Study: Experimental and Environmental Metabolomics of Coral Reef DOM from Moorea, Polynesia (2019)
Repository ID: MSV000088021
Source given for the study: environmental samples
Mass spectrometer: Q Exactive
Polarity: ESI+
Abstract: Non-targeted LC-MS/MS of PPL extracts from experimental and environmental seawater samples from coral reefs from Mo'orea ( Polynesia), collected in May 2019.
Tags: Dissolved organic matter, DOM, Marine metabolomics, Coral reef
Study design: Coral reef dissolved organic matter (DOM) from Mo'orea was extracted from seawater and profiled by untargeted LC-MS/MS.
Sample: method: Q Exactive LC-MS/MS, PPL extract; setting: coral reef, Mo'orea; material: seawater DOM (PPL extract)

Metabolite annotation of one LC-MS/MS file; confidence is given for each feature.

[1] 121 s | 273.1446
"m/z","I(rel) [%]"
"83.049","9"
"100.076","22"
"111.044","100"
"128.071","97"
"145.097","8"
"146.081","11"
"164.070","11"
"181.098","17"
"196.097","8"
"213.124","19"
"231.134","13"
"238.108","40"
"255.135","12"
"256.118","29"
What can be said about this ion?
Likely formula C12H20N2O5 ([M+H]+, ion C12H21N2O5+).
Annotated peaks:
m/z 83.049 C5H7O+ (loss of C7H14N2O4)
m/z 100.076 C5H10NO+ (loss of C7H11NO4)
m/z 111.044 C6H7O2+ (loss of C6H14N2O3)
m/z 128.071 C6H10NO2+ (loss of C6H11NO3)
m/z 145.097 C6H13N2O2+ (loss of C6H8O3)
m/z 146.081 C6H12NO3+ (loss of C6H9NO2)
m/z 164.070 C9H10NO2+ (loss of C3H11NO3)
m/z 181.098 C9H13N2O2+ (loss of C3H8O3)
m/z 196.097 C10H14NO3+ (loss of C2H7NO2)
m/z 213.124 C10H17N2O3+ (loss of C2H4O2)
m/z 231.134 C10H19N2O4+ (loss of C2H2O)
m/z 238.108 C12H16NO4+ (loss of H2O + NH3)
m/z 255.135 C12H19N2O4+ (loss of H2O)
m/z 256.118 C12H18NO5+ (loss of NH3)

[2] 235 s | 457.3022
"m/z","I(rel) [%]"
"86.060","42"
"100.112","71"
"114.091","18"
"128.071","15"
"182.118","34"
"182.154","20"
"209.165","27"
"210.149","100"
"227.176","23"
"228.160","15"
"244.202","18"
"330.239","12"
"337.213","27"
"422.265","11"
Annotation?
Likely formula C22H40N4O6 ([M+H]+, ion C22H41N4O6+). Likely class: Carboxylic acids and derivatives.
Annotated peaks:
m/z 86.060 C4H8NO+
m/z 100.112 C6H14N+
m/z 114.091 C6H12NO+
m/z 128.071 C6H10NO2+
m/z 182.118 C10H16NO2+
m/z 182.154 C11H20NO+
m/z 209.165 C12H21N2O+
m/z 210.149 C12H20NO2+
m/z 227.176 C12H23N2O2+
m/z 228.160 C12H22NO3+
m/z 244.202 C12H26N3O2+
m/z 330.239 C16H32N3O4+ (loss of C6H9NO2)
m/z 337.213 C18H29N2O4+ (loss of C4H12N2O2)
m/z 422.265 C22H36N3O5+ (loss of H2O + NH3)
Possible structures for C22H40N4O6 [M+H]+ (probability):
NC(=O)CCCCC(=O)NCCCCCCNC(=O)CCCCC(=O)NCCCC(=O)O (in silico) 0.16
not listed 0.84

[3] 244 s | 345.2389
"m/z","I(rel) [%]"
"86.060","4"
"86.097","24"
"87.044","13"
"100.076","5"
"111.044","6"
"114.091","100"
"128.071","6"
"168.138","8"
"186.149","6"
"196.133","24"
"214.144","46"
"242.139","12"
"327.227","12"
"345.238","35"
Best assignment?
Likely formula C17H32N2O5 ([M+H]+, ion C17H33N2O5+).
Annotated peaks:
m/z 86.060 C4H8NO+
m/z 86.097 C5H12N+
m/z 87.044 C4H7O2+
m/z 100.076 C5H10NO+
m/z 111.044 C6H7O2+
m/z 114.091 C6H12NO+
m/z 128.071 C6H10NO2+
m/z 168.138 C10H18NO+ (loss of C7H15NO4)
m/z 186.149 C10H20NO2+ (loss of C7H13NO3)
m/z 196.133 C11H18NO2+ (loss of C6H15NO3)
m/z 214.144 C11H20NO3+ (loss of C6H13NO2)
m/z 242.139 C12H20NO4+ (loss of C5H13NO)
m/z 327.227 C17H31N2O4+ (loss of H2O)
m/z 345.238 C17H33N2O5+ (precursor)
